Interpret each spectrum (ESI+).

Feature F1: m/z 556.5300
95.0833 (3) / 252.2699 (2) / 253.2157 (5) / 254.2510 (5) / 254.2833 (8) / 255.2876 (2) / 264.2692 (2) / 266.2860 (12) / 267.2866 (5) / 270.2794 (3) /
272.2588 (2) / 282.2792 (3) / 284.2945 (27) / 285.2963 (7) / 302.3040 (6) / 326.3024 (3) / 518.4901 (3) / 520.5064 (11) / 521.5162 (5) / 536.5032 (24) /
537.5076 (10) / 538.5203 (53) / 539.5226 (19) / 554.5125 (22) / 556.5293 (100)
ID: C34H70NO4+; most likely C34H69NO4 as [M+H]+. No structure assigned. Class: Sphingolipids. It comes off at 561 s.
Peak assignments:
- 253.2157 = C16H29O2+
- 254.2833 = C17H36N+
- 264.2692 = C18H34N+
- 270.2794 = C17H36NO+
- 272.2588 = C16H34NO2+
- 282.2792 = C18H36NO+
- 284.2945 = C18H38NO+
- 302.3040 = C18H40NO2+
- 520.5064 = C34H66NO2+ (loss of 2 H2O)
- 538.5203 = C34H68NO3+ (loss of H2O)
- 556.5293 = precursor

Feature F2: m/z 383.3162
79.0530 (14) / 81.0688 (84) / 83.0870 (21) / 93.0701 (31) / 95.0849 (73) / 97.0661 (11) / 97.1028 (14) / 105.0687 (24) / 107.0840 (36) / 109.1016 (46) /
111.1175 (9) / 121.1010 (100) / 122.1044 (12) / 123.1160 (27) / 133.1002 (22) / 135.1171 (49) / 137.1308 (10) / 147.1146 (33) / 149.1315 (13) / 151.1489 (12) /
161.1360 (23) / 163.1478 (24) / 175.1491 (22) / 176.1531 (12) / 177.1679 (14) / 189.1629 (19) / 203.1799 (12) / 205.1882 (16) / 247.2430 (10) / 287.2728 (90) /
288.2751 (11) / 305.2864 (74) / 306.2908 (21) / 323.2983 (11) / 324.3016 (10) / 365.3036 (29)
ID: Level 3: related to the [M+H]+ ion of Avocadene 2-acetate, C=CCCCCCCCCCCCC(O)CC(CO)OC(C)=O, with +C4H6 (+54.0470 Da). Ion C23H43O4+, neutral C23H42O4. The link is tentative. It comes off at 434 s.
Peak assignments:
- 81.0688 = C6H9+
- 93.0701 = C7H9+
- 95.0849 = C7H11+
- 105.0687 = C8H9+
- 109.1016 = C8H13+
- 111.1175 = C8H15+
- 121.1010 = C9H13+
- 123.1160 = C9H15+
- 133.1002 = C10H13+
- 135.1171 = C10H15+
- 149.1315 = C11H17+
- 163.1478 = C12H19+
- 189.1629 = C14H21+
- 203.1799 = C15H23+
- 247.2430 = C18H31+
- 287.2728 = C21H35+ (loss of C2H8O4)

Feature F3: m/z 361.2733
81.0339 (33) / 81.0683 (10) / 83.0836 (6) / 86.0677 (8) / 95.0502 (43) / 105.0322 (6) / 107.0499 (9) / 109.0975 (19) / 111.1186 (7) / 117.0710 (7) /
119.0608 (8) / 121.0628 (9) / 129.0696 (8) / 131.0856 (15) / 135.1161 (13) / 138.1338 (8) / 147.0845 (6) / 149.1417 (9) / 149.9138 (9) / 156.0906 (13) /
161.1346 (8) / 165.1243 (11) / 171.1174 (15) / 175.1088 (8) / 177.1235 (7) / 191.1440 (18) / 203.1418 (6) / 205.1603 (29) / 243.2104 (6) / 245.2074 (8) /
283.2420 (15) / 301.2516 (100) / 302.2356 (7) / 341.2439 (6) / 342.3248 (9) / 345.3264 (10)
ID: Ion formula C23H37O3+; adduct and structure open. It comes off at 428 s.
Peak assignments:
- 81.0339 = C5H5O+
- 107.0499 = C7H7O+
- 129.0696 = C10H9+
- 131.0856 = C10H11+
- 135.1161 = C10H15+
- 171.1174 = C13H15+
- 203.1418 = C14H19O+
- 243.2104 = C18H27+
- 283.2420 = C21H31+ (loss of C2H6O3)
- 301.2516 = C21H33O+ (loss of C2H4O2)
Candidates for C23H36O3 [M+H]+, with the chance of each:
- 3alpha-Acetyloxy-5alpha-pregnan-20-one, CC(=O)OC1CCC2(C)C(CCC3C2CCC2(C)C(C(C)=O)CCC32)C1 7%
- CCC1CC(=O)CC2CCC3C4CCC(OC(C)=O)C4(C)CCC3C12C 5%
- CCC1(OC(C)=O)CCC2(C)C(CCC3C4CCC(=O)C4(C)CCC32)C1 3%
- not listed 85%

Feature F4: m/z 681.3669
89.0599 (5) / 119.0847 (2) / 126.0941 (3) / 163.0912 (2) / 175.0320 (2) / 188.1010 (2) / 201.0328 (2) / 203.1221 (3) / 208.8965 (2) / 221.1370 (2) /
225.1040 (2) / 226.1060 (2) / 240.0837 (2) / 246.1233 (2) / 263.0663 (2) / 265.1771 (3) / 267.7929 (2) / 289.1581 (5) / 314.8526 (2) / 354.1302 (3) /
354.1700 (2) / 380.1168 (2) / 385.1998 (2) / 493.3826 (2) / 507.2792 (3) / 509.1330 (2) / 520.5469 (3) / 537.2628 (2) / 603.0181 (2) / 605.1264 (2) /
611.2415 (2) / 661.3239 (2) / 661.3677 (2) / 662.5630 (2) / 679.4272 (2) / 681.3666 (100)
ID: Formula only (level 4): C38H45FN8O3, [M+H]+. It comes off at 226 s.
Peak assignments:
- 119.0847 = C9H11+
- 163.0912 = C11H12F+
- 203.1221 = C14H16F+
- 225.1040 = C11H14FN2O2+
- 240.0837 = C7H10N7O3+
- 263.0663 = C13H7N6O+
- 681.3666 = precursor

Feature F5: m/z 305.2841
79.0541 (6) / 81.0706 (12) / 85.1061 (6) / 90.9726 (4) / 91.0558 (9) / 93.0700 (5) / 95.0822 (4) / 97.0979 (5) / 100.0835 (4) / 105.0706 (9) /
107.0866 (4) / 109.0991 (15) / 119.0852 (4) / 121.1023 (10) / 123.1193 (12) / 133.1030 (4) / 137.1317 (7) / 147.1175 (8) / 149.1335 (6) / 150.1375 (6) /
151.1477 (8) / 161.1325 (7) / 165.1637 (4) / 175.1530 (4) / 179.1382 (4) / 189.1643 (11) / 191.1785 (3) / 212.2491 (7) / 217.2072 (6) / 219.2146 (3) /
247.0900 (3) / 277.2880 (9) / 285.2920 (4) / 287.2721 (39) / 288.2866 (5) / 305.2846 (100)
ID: Ion formula C21H37O+; adduct and structure open. It comes off at 399 s.
Peak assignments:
- 79.0541 = C6H7+
- 81.0706 = C6H9+
- 93.0700 = C7H9+
- 105.0706 = C8H9+
- 119.0852 = C9H11+
- 137.1317 = C10H17+
- 147.1175 = C11H15+
- 151.1477 = C11H19+
- 161.1325 = C12H17+
- 165.1637 = C12H21+
- 189.1643 = C14H21+
- 191.1785 = C14H23+
- 277.2880 = C20H37+ (loss of CO)
- 287.2721 = C21H35+ (loss of H2O)
- 305.2846 = precursor

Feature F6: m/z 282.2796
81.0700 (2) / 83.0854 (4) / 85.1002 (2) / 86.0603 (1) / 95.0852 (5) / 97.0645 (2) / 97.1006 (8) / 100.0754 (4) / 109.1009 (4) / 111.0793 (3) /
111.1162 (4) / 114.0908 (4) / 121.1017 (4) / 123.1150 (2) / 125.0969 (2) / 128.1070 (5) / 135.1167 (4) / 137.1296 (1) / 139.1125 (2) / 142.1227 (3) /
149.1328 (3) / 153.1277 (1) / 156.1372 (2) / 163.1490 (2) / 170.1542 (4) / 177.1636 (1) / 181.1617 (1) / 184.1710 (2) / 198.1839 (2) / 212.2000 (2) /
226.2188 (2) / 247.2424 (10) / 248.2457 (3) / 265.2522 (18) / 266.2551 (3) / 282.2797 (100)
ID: Ion formula C18H36NO+; adduct and structure open. Class: Fatty Acyls. It comes off at 432 s.
Peak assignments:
- 81.0700 = C6H9+
- 83.0854 = C6H11+
- 85.1002 = C6H13+
- 86.0603 = C4H8NO+
- 95.0852 = C7H11+
- 97.0645 = C6H9O+
- 97.1006 = C7H13+
- 100.0754 = C5H10NO+
- 109.1009 = C8H13+
- 111.0793 = C7H11O+
- 111.1162 = C8H15+
- 114.0908 = C6H12NO+
- 121.1017 = C9H13+
- 128.1070 = C7H14NO+
- 135.1167 = C10H15+
- 139.1125 = C9H15O+
- 142.1227 = C8H16NO+
- 149.1328 = C11H17+
- 153.1277 = C10H17O+
- 156.1372 = C9H18NO+
- 170.1542 = C10H20NO+
- 198.1839 = C12H24NO+ (loss of C6H12)
- 212.2000 = C13H26NO+ (loss of C5H10)
- 247.2424 = C18H31+ (loss of H2O + NH3)
- 265.2522 = C18H33O+ (loss of NH3)
- 282.2797 = precursor

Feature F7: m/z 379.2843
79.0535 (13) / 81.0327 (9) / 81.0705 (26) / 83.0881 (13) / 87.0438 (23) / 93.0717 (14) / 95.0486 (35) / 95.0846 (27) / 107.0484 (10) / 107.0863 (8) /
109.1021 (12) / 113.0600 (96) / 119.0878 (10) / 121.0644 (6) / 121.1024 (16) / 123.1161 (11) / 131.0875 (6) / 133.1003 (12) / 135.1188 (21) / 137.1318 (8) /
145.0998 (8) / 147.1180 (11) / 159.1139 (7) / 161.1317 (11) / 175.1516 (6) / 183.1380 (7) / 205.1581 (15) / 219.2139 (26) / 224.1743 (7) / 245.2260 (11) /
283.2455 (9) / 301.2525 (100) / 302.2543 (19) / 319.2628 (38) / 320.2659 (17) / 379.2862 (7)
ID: Ion formula C23H39O4+; adduct and structure open. It comes off at 428 s.
Peak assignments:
- 79.0535 = C6H7+
- 81.0327 = C5H5O+
- 81.0705 = C6H9+
- 87.0438 = C4H7O2+
- 95.0486 = C6H7O+
- 95.0846 = C7H11+
- 107.0484 = C7H7O+
- 113.0600 = C6H9O2+
- 121.0644 = C8H9O+
- 123.1161 = C9H15+
- 133.1003 = C10H13+
- 137.1318 = C10H17+
- 161.1317 = C12H17+
- 183.1380 = C11H19O2+
- 205.1581 = C14H21O+
- 245.2260 = C18H29+
- 301.2525 = C21H33O+ (loss of C2H6O3)
- 319.2628 = C21H35O2+ (loss of C2H4O2)
- 379.2862 = precursor

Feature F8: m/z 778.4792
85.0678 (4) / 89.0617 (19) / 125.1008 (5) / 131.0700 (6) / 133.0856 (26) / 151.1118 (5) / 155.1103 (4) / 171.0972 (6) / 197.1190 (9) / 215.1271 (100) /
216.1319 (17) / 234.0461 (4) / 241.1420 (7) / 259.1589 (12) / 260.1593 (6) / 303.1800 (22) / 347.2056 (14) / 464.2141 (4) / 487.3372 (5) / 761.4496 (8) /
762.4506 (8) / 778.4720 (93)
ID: Not annotated. It comes off at 242 s.

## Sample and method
Species: Homo sapiens
Acquired on: maXis impact HD
Extract: 90% ethanol-water
Material: stool (fecal swab)
Method: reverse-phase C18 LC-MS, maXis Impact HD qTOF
Data set: American Gut Phase 1 - Metabolomics
